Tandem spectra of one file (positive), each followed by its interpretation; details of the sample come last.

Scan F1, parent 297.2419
>50%: 95.0856 [C7H11+]	279.2320 [C18H31O2+] | 15-50%: 81.0701 [C6H9+]	107.0853 [C8H11+]	109.1013 [C8H13+]	135.1170 [C10H15+]	149.1327 [C11H17+]	232.9290	243.2106 [C18H27+]	250.9394	261.2222 [C18H29O+]	297.2425 [C18H33O3+ (precursor)] | <15%: 79.0543 [C6H7+]	82.9450	83.0858 [C6H11+]	85.0649 [C5H9O+]	93.0699 [C7H9+]	121.1012 [C9H13+]	123.1169 [C9H15+]	133.1014 [C10H13+]	161.1330 [C12H17+]	193.1594 [C13H21O+]
Assignment: Ion formula C18H33O3+; adduct and structure open. tR 291 s.

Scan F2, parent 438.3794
>50%: 89.0598 | 15-50%: 133.0860	239.1489 [C10H23O6+]	421.3511 [C23H49O6+] | <15%: 80.9482	85.1013 [C6H13+]	151.0959	177.1120	195.1226	227.2004 [C14H27O2+]	271.2644
Assignment: Likely formula C23H48O6 ([M+NH4]+, ion C23H52NO6+). tR 336 s.
Possible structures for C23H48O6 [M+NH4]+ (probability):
- 2-[2-[2-[2-(2-tridecoxyethoxy)ethoxy]ethoxy]ethoxy]ethanol, CCCCCCCCCCCCCOCCOCCOCCOCCOCCO, p=30%
- not listed, p=70%

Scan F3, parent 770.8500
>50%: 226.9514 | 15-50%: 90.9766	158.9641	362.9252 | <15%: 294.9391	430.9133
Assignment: Not annotated. tR 448 s.

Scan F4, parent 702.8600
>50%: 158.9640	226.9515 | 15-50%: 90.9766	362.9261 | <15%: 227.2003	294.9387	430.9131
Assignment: Not annotated. tR 435 s.

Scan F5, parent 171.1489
>50%: 89.0710 [C3H9N2O+]	171.1492 [C9H19N2O+ (precursor)] | <15%: 83.0858 [C6H11+]
Assignment: Likely formula C9H18N2O ([M+H]+, ion C9H19N2O+). tR 345 s.

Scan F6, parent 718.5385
>50%: 577.5186 [C37H69O4+] | 15-50%: 95.0856 [C7H11+] | <15%: 81.0700 [C6H9+]	83.0857 [C6H11+]	85.1015 [C6H13+]	97.1011 [C7H13+]	109.1013 [C8H13+]	121.1015 [C9H13+]	123.1171 [C9H15+]	195.0034
Assignment: PE 34:1, C39H76NO8P, [M+H]+; phosphatidylethanolamine by its class-specific fragments. tR 330 s.

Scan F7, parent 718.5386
>50%: 577.5190 [C37H69O4+] | 15-50%: 95.0855 [C7H11+] | <15%: 81.0700 [C6H9+]	83.0856 [C6H11+]	85.1013 [C6H13+]	97.1013 [C7H13+]	109.1009 [C8H13+]	123.1169 [C9H15+]	135.1169
Assignment: Lipid: PE 34:1 (C39H76NO8P, [M+H]+). tR 461 s.

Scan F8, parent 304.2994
>50%: 304.2994 [C21H38N+ (precursor)] | <15%: 80.0496 [C5H6N+]	90.9767	91.0542 [C7H7+]	99.8724	212.2376 [C14H30N+]
Assignment: Ion formula C21H38N+; adduct and structure open. Likely class: Benzene and substituted derivatives. tR 460 s.

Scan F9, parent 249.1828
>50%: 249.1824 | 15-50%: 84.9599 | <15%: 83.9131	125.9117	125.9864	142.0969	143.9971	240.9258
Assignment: No annotation. tR 290 s.

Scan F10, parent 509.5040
>50%: 254.2476 [C16H32NO+]	282.2787 [C18H36NO+] | 15-50%: 253.2639 [C16H33N2+]	271.2743 [C16H35N2O+]	281.2950 [C18H37N2+]	299.3042 | <15%: 226.2168 [C14H28NO+]	310.3103 [C20H40NO+]	509.5016 [C32H65N2O2+ (precursor)]
Assignment: Likely formula C32H64N2O2 ([M+H]+, ion C32H65N2O2+). Likely class: Fatty Acyls. tR 340 s.
Possible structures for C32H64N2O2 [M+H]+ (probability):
- N-[2-(tetradecanoylamino)ethyl]hexadecanamide, CCCCCCCCCCCCCCCC(=O)NCCNC(=O)CCCCCCCCCCCCC, p=50%
- not listed, p=50%

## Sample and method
Species: Bacillus subtilis
Mass spectrometer: Q Exactive
Run details: time: 24 h; genotype: wild type; medium: LB agar
Data set: Pseud Bac timecourse 2
